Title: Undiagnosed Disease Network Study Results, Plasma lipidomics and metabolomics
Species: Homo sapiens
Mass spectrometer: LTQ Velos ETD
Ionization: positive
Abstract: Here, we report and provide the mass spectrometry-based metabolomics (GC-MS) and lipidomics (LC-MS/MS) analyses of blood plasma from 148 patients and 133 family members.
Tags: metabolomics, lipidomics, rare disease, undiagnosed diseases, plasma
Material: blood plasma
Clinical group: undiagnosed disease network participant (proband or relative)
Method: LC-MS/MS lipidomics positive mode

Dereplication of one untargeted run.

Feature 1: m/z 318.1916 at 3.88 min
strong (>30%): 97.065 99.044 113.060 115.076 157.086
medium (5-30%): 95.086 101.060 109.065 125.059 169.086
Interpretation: C15H28NO6+; most likely C15H24O6 as [M+NH4]+. No structure assigned. (p = 0.91).
Peak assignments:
95.086 C7H11+
97.065 C6H9O+
99.044 C5H7O2+
101.060 C5H9O2+
109.065 C7H9O+
113.060 C6H9O2+
115.076 C6H11O2+
125.059 C7H9O2+ (C8H19NO4 lost)
157.086 C8H13O3+ (C7H15NO3 lost)
169.086 C9H13O3+ (C6H15NO3 lost)

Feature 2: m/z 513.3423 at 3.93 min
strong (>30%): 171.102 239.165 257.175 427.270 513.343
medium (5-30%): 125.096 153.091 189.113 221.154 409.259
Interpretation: Ion formula probably C28H49O8+. (p = 0.90).
Peak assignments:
125.096 C8H13O+
153.091 C9H13O2+
171.102 C9H15O3+
189.113 C9H17O4+
221.154 C14H21O2+
239.165 C14H23O3+
257.175 C14H25O4+
409.259 C23H37O6+ (C5H12O2 lost)
427.270 C23H39O7+ (C5H10O lost)
513.343 C28H49O8+ precursor

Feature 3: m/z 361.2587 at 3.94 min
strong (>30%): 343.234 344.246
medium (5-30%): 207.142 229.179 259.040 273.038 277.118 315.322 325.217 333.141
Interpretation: No confident match or formula.

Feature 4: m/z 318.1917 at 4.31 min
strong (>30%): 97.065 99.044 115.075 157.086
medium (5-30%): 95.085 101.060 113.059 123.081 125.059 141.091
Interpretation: C15H28NO6+; most likely C15H24O6 as [M+NH4]+. No structure assigned. (p = 0.93).
Peak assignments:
95.085 C7H11+
97.065 C6H9O+
99.044 C5H7O2+
101.060 C5H9O2+
113.059 C6H9O2+
115.075 C6H11O2+
123.081 C8H11O+ (C7H17NO5 lost)
125.059 C7H9O2+ (C8H19NO4 lost)
141.091 C8H13O2+ (C7H15NO4 lost)
157.086 C8H13O3+ (C7H15NO3 lost)

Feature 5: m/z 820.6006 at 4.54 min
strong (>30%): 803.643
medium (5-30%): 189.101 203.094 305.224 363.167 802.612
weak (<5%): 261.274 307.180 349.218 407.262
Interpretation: Unknown.

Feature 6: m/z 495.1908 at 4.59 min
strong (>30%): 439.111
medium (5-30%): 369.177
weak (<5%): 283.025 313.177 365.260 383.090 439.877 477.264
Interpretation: Not annotated.

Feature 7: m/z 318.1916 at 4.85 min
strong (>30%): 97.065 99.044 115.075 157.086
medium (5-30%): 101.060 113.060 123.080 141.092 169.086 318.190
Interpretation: The ion is C15H28NO6+. (p = 0.99).
Peak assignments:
97.065 C6H9O+
99.044 C5H7O2+
101.060 C5H9O2+
113.060 C6H9O2+
115.075 C6H11O2+
123.080 C8H11O+ (C7H17NO5 lost)
141.092 C8H13O2+ (C7H15NO4 lost)
157.086 C8H13O3+ (C7H15NO3 lost)
169.086 C9H13O3+ (C6H15NO3 lost)
318.190 C15H28NO6+ precursor

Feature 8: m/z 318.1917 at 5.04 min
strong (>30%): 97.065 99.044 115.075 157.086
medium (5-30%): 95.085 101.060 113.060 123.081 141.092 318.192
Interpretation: The ion is C15H28NO6+. (p = 0.99).
Peak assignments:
95.085 C7H11+
97.065 C6H9O+
99.044 C5H7O2+
101.060 C5H9O2+
113.060 C6H9O2+
115.075 C6H11O2+
123.081 C8H11O+ (C7H17NO5 lost)
141.092 C8H13O2+ (C7H15NO4 lost)
157.086 C8H13O3+ (C7H15NO3 lost)
318.192 C15H28NO6+ precursor

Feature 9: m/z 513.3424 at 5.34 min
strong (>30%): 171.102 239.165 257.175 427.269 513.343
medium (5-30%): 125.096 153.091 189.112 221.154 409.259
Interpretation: Ion formula probably C28H49O8+. (p = 0.90).
Peak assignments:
125.096 C8H13O+
153.091 C9H13O2+
171.102 C9H15O3+
189.112 C9H17O4+
221.154 C14H21O2+
239.165 C14H23O3+
257.175 C14H25O4+
409.259 C23H37O6+ (C5H12O2 lost)
427.269 C23H39O7+ (C5H10O lost)
513.343 C28H49O8+ precursor

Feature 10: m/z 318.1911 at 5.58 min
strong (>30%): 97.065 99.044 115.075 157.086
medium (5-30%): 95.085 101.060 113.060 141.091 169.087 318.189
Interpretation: The ion is C15H28NO6+. (p = 0.99).
Peak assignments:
95.085 C7H11+
97.065 C6H9O+
99.044 C5H7O2+
101.060 C5H9O2+
113.060 C6H9O2+
115.075 C6H11O2+
141.091 C8H13O2+ (C7H15NO4 lost)
157.086 C8H13O3+ (C7H15NO3 lost)
169.087 C9H13O3+ (C6H15NO3 lost)
318.189 C15H28NO6+ precursor

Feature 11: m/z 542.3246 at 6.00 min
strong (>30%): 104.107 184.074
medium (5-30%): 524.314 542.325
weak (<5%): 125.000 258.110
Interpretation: Fragments are those of a lysophosphatidylcholine. Mass fits LPC 20:5, C28H48NO7P, as [M+H]+. The chain is known only by its carbons and double bonds.
Peak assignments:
104.107 C5H14NO+
184.074 C5H15NO4P+
524.314 C28H47NO6P+ (H2O lost)
542.325 C28H49NO7P+ precursor

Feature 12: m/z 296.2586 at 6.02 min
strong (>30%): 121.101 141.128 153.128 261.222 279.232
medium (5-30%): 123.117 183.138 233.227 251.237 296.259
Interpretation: The ion is C18H34NO2+. (p = 0.99).
Peak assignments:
121.101 C9H13+ (C9H21NO2 lost)
123.117 C9H15+ (C9H19NO2 lost)
141.128 C9H17O+ (C9H17NO lost)
153.128 C10H17O+ (C8H17NO lost)
183.138 C11H19O2+ (C7H15N lost)
233.227 C17H29+ (CH5NO2 lost)
251.237 C17H31O+ (CH3NO lost)
261.222 C18H29O+ (H2O + NH3 lost)
279.232 C18H31O2+ (NH3 lost)
296.259 C18H34NO2+ precursor

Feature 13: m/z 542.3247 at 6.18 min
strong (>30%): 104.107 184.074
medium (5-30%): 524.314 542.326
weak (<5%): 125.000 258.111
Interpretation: Fragments are those of a lysophosphatidylcholine. Mass fits LPC 20:5, C28H48NO7P, as [M+H]+.
Peak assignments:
104.107 C5H14NO+
184.074 C5H15NO4P+
524.314 C28H47NO6P+ (H2O lost)
542.326 C28H49NO7P+ precursor

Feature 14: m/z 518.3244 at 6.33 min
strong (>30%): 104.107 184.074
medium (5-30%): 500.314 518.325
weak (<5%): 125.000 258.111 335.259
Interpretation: Lipid: LPC 18:3 (C26H48NO7P, [M+H]+).
Peak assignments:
104.107 C5H14NO+
184.074 C5H15NO4P+
500.314 C26H47NO6P+ (H2O lost)
518.325 C26H49NO7P+ precursor

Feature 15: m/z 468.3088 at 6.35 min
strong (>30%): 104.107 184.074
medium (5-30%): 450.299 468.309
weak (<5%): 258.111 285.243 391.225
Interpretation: [M+H]+ of LPC 14:0, C22H46NO7P (rule-based lipid annotation).
Peak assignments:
104.107 C5H14NO+
184.074 C5H15NO4P+
450.299 C22H45NO6P+ (H2O lost)
468.309 C22H47NO7P+ precursor

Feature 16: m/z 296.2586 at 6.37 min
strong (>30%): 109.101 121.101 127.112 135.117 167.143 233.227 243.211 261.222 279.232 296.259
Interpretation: The ion is C18H34NO2+. (p = 1.00).
Peak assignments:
109.101 C8H13+ (C10H21NO2 lost)
121.101 C9H13+ (C9H21NO2 lost)
127.112 C8H15O+ (C10H19NO lost)
135.117 C10H15+ (C8H19NO2 lost)
167.143 C11H19O+ (C7H15NO lost)
233.227 C17H29+ (CH5NO2 lost)
243.211 C18H27+ (2 H2O + NH3 lost)
261.222 C18H29O+ (H2O + NH3 lost)
279.232 C18H31O2+ (NH3 lost)
296.259 C18H34NO2+ precursor

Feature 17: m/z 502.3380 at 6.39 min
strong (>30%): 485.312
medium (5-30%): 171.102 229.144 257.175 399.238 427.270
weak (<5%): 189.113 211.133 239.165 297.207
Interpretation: C26H48NO8+; most likely C26H44O8 as [M+NH4]+. No structure assigned. (p = 0.95).
Peak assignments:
171.102 C9H15O3+
211.133 C12H19O3+
229.144 C12H21O4+
239.165 C14H23O3+
257.175 C14H25O4+
297.207 C17H29O4+
399.238 C21H35O7+ (C5H13NO lost)
427.270 C23H39O7+ (C3H9NO lost)
485.312 C26H45O8+ (NH3 lost)

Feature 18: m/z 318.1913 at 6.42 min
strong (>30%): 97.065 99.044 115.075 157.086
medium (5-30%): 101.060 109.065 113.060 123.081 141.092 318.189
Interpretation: The ion is C15H28NO6+. (p = 0.99).
Peak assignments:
97.065 C6H9O+
99.044 C5H7O2+
101.060 C5H9O2+
109.065 C7H9O+
113.060 C6H9O2+
115.075 C6H11O2+
123.081 C8H11O+ (C7H17NO5 lost)
141.092 C8H13O2+ (C7H15NO4 lost)
157.086 C8H13O3+ (C7H15NO3 lost)
318.189 C15H28NO6+ precursor

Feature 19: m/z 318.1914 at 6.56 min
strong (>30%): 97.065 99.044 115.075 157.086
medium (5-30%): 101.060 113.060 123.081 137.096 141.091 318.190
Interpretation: The ion is C15H28NO6+. (p = 0.99).
Peak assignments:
97.065 C6H9O+
99.044 C5H7O2+
101.060 C5H9O2+
113.060 C6H9O2+
115.075 C6H11O2+
123.081 C8H11O+ (C7H17NO5 lost)
137.096 C9H13O+ (C6H15NO5 lost)
141.091 C8H13O2+ (C7H15NO4 lost)
157.086 C8H13O3+ (C7H15NO3 lost)
318.190 C15H28NO6+ precursor

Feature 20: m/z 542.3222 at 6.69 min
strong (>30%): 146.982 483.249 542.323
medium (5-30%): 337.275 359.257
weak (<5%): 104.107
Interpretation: C26H50NNaO7P+; most likely C26H50NO7P as [M+Na]+. No structure assigned. Class: Glycerophospholipids. (p = 0.96).
Peak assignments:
146.982 C2H5NaO4P+
337.275 C21H37O3+
483.249 C23H41NaO7P+ (C3H9N lost)
542.323 C26H50NNaO7P+ precursor

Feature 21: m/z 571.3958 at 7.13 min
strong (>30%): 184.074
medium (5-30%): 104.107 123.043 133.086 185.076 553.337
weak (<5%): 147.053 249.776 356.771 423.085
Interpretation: Unknown.

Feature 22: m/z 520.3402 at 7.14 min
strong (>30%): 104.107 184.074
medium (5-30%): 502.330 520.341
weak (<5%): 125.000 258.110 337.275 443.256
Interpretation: Lipid: LPC 18:2 (C26H50NO7P, [M+H]+).
Peak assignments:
104.107 C5H14NO+
184.074 C5H15NO4P+
502.330 C26H49NO6P+ (H2O lost)
520.341 C26H51NO7P+ precursor

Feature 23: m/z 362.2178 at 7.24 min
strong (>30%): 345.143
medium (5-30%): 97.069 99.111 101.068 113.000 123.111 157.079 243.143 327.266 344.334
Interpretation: No annotation.

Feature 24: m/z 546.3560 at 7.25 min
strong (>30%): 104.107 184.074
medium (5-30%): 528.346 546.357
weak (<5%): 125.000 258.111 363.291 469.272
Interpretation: lysophosphatidylcholine; LPC 20:3; C28H52NO7P; [M+H]+.
Peak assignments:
104.107 C5H14NO+
184.074 C5H15NO4P+
528.346 C28H51NO6P+ (H2O lost)
546.357 C28H53NO7P+ precursor

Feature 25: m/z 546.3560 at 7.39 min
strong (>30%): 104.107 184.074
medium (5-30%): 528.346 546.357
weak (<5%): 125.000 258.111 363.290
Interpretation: Lipid: LPC 20:3 (C28H52NO7P, [M+H]+). Double-bond position and branching are not determined.
Peak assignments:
104.107 C5H14NO+
184.074 C5H15NO4P+
528.346 C28H51NO6P+ (H2O lost)
546.357 C28H53NO7P+ precursor

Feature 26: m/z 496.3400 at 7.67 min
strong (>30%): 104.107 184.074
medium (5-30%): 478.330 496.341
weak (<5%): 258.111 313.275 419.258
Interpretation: lysophosphatidylcholine; LPC 16:0; C24H50NO7P; [M+H]+.
Peak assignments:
104.107 C5H14NO+
184.074 C5H15NO4P+
478.330 C24H49NO6P+ (H2O lost)
496.341 C24H51NO7P+ precursor

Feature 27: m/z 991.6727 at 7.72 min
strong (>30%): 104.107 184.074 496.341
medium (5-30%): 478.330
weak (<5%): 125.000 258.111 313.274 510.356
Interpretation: The ion is C48H101N2O14P2+. Class: Glycerophospholipids. (p = 0.99).
Peak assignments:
104.107 C5H14NO+
184.074 C5H15NO4P+

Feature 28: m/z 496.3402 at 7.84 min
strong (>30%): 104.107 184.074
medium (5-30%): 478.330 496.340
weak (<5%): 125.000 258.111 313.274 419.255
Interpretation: [M+H]+ of LPC 16:0, C24H50NO7P (rule-based lipid annotation). The spectrum gives chain length, not branching or attachment site.
Peak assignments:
104.107 C5H14NO+
184.074 C5H15NO4P+
313.274 C19H37O3+ (C5H14NO4P lost)
478.330 C24H49NO6P+ (H2O lost)
496.340 C24H51NO7P+ precursor

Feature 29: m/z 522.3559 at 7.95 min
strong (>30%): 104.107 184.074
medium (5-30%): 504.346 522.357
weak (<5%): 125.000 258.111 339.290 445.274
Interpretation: LPC 18:1, C26H52NO7P, [M+H]+; lysophosphatidylcholine by its class-specific fragments.
Peak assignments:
104.107 C5H14NO+
184.074 C5H15NO4P+
504.346 C26H51NO6P+ (H2O lost)
522.357 C26H53NO7P+ precursor

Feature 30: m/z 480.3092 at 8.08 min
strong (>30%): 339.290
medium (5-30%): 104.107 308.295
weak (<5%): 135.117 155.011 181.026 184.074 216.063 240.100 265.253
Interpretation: Level 3: LPE 18:1 | C23H46NO7P | [M+H]+.
Peak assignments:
155.011 C3H8O5P+
240.100 C8H19NO5P+
308.295 C20H38NO+ (C3H9O6P lost)
339.290 C21H39O3+ (C2H8NO4P lost)
